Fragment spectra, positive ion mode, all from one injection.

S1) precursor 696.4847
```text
[107.085 5] (C8H11+)
[119.084 6] (C9H11+)
[121.098 7]
[131.082 4]
[133.099 6] (C10H13+)
[135.115 6] (C10H15+)
[184.070 24]
[203.177 11] (C15H23+)
[238.250 14] (C16H32N+)
[251.233 16]
[269.221 7]
[330.275 6]
[336.225 20] (C16H35NO4P+)
[337.228 5]
[361.267 100]
[362.272 26]
[555.464 10]
[556.473 4] (C36H62NO3+)
```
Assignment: Ion formula C39H71NO7P+; adduct and structure open. Class: Glycerophospholipids. Confidence 0.96. Observed at 10.6 min.

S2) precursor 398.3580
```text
[310.308 6] (C20H40NO+ loss of C4H8O2)
[352.354 100] (C23H46NO+ loss of CH2O2)
[353.357 20]
[363.318 4]
[364.321 5] (C23H42NO2+ loss of CH6O)
[398.358 8] (precursor)
```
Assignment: Likely formula C24H47NO3 ([M+H]+, ion C24H48NO3+). Class: Carboxylic acids and derivatives. Confidence 0.95. Observed at 8.1 min.

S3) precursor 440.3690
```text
[83.086 2] (C6H11+)
[85.028 52] (C4H5O2+)
[144.100 11] (C7H14NO2+)
[261.257 2] (C19H33+)
[279.264 4] (C19H35O+)
[283.189 3] (C16H27O4+)
[311.215 3]
[325.231 2]
[381.296 10] (C23H41O4+ loss of C3H9N)
[438.493 5]
[440.369 100] (precursor)
```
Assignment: Lipid: CAR 19:1 (C26H49NO4, [M+H]+). Observed at 7.8 min.

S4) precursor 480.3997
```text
[81.069 1] (C6H9+)
[83.086 2] (C6H11+)
[85.028 29] (C4H5O2+)
[86.031 2]
[95.085 2] (C7H11+)
[97.102 2] (C7H13+)
[109.100 2] (C8H13+)
[121.100 2] (C9H13+)
[123.115 2] (C9H15+)
[144.100 10] (C7H14NO2+)
[175.146 1] (C13H19+)
[319.295 3] (C22H39O+)
[337.268 4] (C21H37O3+)
[421.323 1]
[480.399 100] (precursor)
```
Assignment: acylcarnitine; CAR 22:2; C29H53NO4; [M+H]+. Observed at 8.3 min.

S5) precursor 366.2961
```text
[121.052 6]
[124.038 100] (C6H6NO2+)
[125.041 8]
[142.048 50] (C6H8NO3+)
[348.287 10] (C22H38NO2+ loss of H2O)
[364.327 17]
[366.296 80] (precursor)
```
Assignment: Likely formula C22H39NO3 ([M+H]+, ion C22H40NO3+). Confidence 0.91. Observed at 8.6 min.

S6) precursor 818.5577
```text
[184.070 28]
[293.279 5]
[354.273 5] (C17H41NO4P+)
[367.315 4]
[677.541 100]
[678.543 52]
[679.547 13]
```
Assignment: Ion formula C47H81NO8P+; adduct and structure open. Class: Glycerophospholipids. Confidence 0.98. Observed at 10.0 min.

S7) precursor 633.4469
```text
[184.071 5]
[304.258 11]
[305.256 2]
[353.261 28] (C19H38NaO4+)
[354.268 5]
[492.469 2]
[631.393 4]
[633.447 100] (precursor)
```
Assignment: Ion formula C39H62NaO5+; adduct and structure open. This ion alone may not settle the call. Confidence 0.93. Observed at 8.5 min.

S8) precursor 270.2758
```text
[88.076 2] (C4H10NO+)
[102.090 4] (C5H12NO+)
[116.105 4] (C6H14NO+)
[130.121 2] (C7H16NO+)
[144.140 1]
[172.169 1] (C10H22NO+ loss of C7H14)
[228.229 11] (C14H30NO+ loss of C3H6)
[229.232 1]
[252.264 2] (C17H34N+ loss of H2O)
[270.275 100] (precursor)
```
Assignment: Likely formula C17H35NO ([M+H]+, ion C17H36NO+). Class: Fatty Acyls. Confidence 0.97. Observed at 8.6 min.
Possible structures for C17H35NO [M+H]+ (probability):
N-propyltetradecanamide, CCCCCCCCCCCCCC(=O)NCCC, p=0.07
N,N-dimethylpentadecanamide, CCCCCCCCCCCCCCC(=O)N(C)C, p=0.04
other, p=0.89

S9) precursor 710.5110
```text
[119.086 5] (C9H11+)
[129.053 5] (C6H9O3+)
[184.072 28] (C5H15NO4P+)
[203.179 8] (C15H23+)
[252.267 8] (C17H34N+)
[265.252 15] (C18H33O+)
[269.225 5] (C20H29+)
[330.281 4] (C22H36NO+)
[350.243 18]
[361.273 100] (C23H37O3+)
[362.277 23]
[365.103 8]
[528.477 6] (C35H62NO2+)
[569.492 12] (C38H65O3+)
[573.487 5] (C37H65O4+)
[652.464 6] (C37H67NO6P+ loss of C3H6O)
```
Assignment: Ion formula C40H73NO7P+; adduct and structure open. Class: Glycerophospholipids. Confidence 1.00. Observed at 13.1 min.

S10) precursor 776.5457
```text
[184.070 59] (C5H15NO4P+)
[185.073 5]
[294.311 7] (C20H40N+)
[307.294 12] (C21H39O+)
[385.268 100]
[386.270 29]
[392.287 18] (C20H43NO4P+)
[393.288 5]
[635.529 11]
[636.531 5]
[773.536 5]
[774.547 6]
[776.551 5]
```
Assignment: Ion formula C45H79NO7P+; adduct and structure open. Class: Glycerophospholipids. Confidence 1.00. Observed at 10.6 min.

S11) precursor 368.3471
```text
[282.311 100] (C19H40N+ loss of C4H6O2)
[283.316 15]
[284.292 7] (C18H38NO+ loss of C5H8O)
[326.336 22]
[327.338 4]
[368.348 6] (precursor)
```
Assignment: Ion formula C23H46NO2+; adduct and structure open. Confidence 0.99. Observed at 10.5 min.

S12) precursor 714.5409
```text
[184.071 100] (C5H15NO4P+)
[236.233 13]
[250.250 6] (C17H32N+)
[262.250 87] (C18H32N+)
[263.251 16]
[280.258 11]
[337.272 6] (C21H37O3+)
[504.474 8] (C33H62NO2+)
[516.472 20]
[517.472 8]
[518.486 6]
[534.484 11] (C34H64NO3+)
[556.535 11]
[571.463 72]
[572.466 34]
[572.530 6]
[573.468 8]
[574.547 18]
[575.556 5]
[653.449 7]
[696.529 6] (C40H75NO6P+ loss of H2O)
[712.503 7]
```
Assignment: ether phosphatidylcholine; PC O-32:3; C40H76NO7P; [M+H]+. Observed at 10.0 min.

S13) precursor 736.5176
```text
[105.068 5] (C8H9+)
[119.082 6]
[131.084 9] (C10H11+)
[133.100 7] (C10H13+)
[145.098 6]
[184.070 38]
[201.163 5] (C15H21+)
[280.296 10] (C19H38N+)
[293.281 12] (C20H37O+)
[313.269 11] (C19H37O3+)
[359.254 100] (C23H35O3+)
[360.255 26]
[361.255 6]
[378.272 22] (C19H41NO4P+)
[379.277 7]
[595.500 15]
[596.507 5]
[597.490 5]
[599.495 24]
[600.497 6]
[733.479 6]
[734.475 6]
```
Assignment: Ion formula C42H75NO7P+; adduct and structure open. Class: Glycerophospholipids. Confidence 0.99. Observed at 9.0 min.

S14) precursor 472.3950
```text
[85.028 32] (C4H5O2+)
[86.032 2]
[103.038 1] (C4H7O3+)
[144.100 10] (C7H14NO2+)
[145.048 10] (C6H9O4+)
[145.103 1]
[275.266 2]
[395.309 3] (C24H43O4+ loss of C3H11NO)
[413.322 1] (C24H45O5+ loss of C3H9N)
[472.395 100] (precursor)
```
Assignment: [M+H]+ of CAR 20:0;O, C27H53NO5 (rule-based lipid annotation). Observed at 8.0 min.

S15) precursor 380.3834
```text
[72.046 3]
[128.142 3] (C8H18N+)
[156.137 25] (C9H18NO+)
[315.200 3]
[380.382 100]
```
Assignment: Ion formula C25H50NO+; adduct and structure open. Confidence 0.96. Observed at 10.4 min.

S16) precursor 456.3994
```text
[85.028 47] (C4H5O2+)
[86.031 2]
[144.100 10] (C7H14NO2+)
[295.295 3] (C20H39O+)
[397.326 16] (C24H45O4+ loss of C3H9N)
[398.329 4]
[456.399 100] (precursor)
```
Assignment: Ion formula C27H54NO4+; adduct and structure open. Class: Fatty Acyls. Confidence 1.00. Observed at 8.7 min.

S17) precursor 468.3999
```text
[85.028 52] (C4H5O2+)
[86.030 3]
[97.100 4] (C7H13+)
[111.115 6] (C8H15+)
[123.117 3] (C9H15+)
[125.132 2] (C9H17+)
[144.099 12]
[145.105 2]
[149.129 2]
[171.057 2]
[188.068 4]
[204.086 3]
[283.187 3] (C16H27O4+)
[297.203 4] (C17H29O4+)
[307.295 4] (C21H39O+)
[325.238 3] (C19H33O4+)
[353.270 3] (C21H37O4+)
[409.330 23] (C25H45O4+ loss of C3H9N)
[410.327 5] (C24H44NO4+ loss of C4H10)
[466.389 4]
[466.530 5]
[468.401 100] (precursor)
```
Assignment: Ion formula C28H54NO4+; adduct and structure open. Class: Fatty Acyls. Confidence 0.98. Observed at 8.4 min.

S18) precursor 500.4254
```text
[85.028 24] (C4H5O2+)
[86.030 3]
[144.100 8] (C7H14NO2+)
[145.047 13]
[149.128 2]
[361.272 3]
[423.342 7] (C26H47O4+ loss of C3H11NO)
[500.424 100] (precursor)
```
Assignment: acylcarnitine; CAR 22:0;O; C29H57NO5; [M+H]+. Observed at 8.7 min.

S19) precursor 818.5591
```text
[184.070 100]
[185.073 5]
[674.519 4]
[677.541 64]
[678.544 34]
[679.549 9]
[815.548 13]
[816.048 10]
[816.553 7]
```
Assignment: Ion formula C47H81NO8P+; adduct and structure open. Class: Glycerophospholipids. Confidence 0.98. Observed at 10.4 min.

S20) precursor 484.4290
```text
[85.028 41] (C4H5O2+)
[86.032 3]
[144.100 8] (C7H14NO2+)
[323.326 2] (C22H43O+)
[425.357 14] (C26H49O4+ loss of C3H9N)
[426.361 5]
[484.429 100] (precursor)
```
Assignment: Ion formula C29H58NO4+; adduct and structure open. Class: Fatty Acyls. Confidence 1.00. Observed at 9.5 min.

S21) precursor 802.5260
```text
[86.097 6] (C5H12N+)
[146.980 64] (C2H5NaO4P+)
[184.071 22]
[313.270 10] (C19H37O3+)
[487.215 5]
[597.479 20]
[598.484 9]
[619.462 100]
[620.466 47]
[621.470 10]
[743.453 74] (C41H69NaO8P+ loss of C3H9N)
[744.456 32]
[745.459 8]
[802.526 92] (precursor)
```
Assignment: Likely formula C44H78NO8P ([M+Na]+, ion C44H78NNaO8P+). Class: Glycerophospholipids. Confidence 0.94. Observed at 8.9 min.

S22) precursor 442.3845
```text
[85.028 62] (C4H5O2+)
[144.100 12] (C7H14NO2+)
[175.013 5]
[231.072 6]
[287.135 4]
[299.291 5] (C19H39O2+)
[383.312 29] (C23H43O4+ loss of C3H9N)
[384.316 8]
[439.503 3]
[442.384 100] (precursor)
```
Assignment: CAR 19:0, C26H51NO4, [M+H]+; acylcarnitine by its class-specific fragments. Observed at 8.2 min.

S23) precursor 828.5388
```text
[86.096 7] (C5H12N+)
[146.979 48]
[184.070 16]
[513.229 4]
[623.494 21]
[624.497 10]
[645.476 97]
[646.479 47]
[647.483 10]
[769.466 81] (C43H71NaO8P+ loss of C3H9N)
[770.470 39]
[771.473 10]
[828.539 100] (precursor)
```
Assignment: Ion formula C46H80NNaO8P+; adduct and structure open. Class: Glycerophospholipids. Confidence 0.98. Observed at 9.6 min.

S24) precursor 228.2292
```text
[69.070 10] (C5H9+)
[70.066 26] (C4H8N+)
[81.071 10] (C6H9+)
[83.086 13] (C6H11+)
[84.079 18] (C5H10N+)
[98.095 13] (C6H12N+)
[140.142 7] (C9H18N+ loss of C5H12O)
[196.206 5] (C13H26N+ loss of CH4O)
[210.219 21] (C14H28N+ loss of H2O)
[228.229 100] (precursor)
```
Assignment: Ion formula C14H30NO+; adduct and structure open. Confidence 1.00. Observed at 8.6 min.

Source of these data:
Source given for the study: food metagenome
MS platform: maXis
Extract: ethanol-water (19:1)
Setting: solid material, frozen
Material: Beef_shortribs_cooked_NS_as_to_fat_eaten
Method: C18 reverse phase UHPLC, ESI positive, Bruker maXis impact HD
Project: GFOP - Food - Beverage - Data set 1
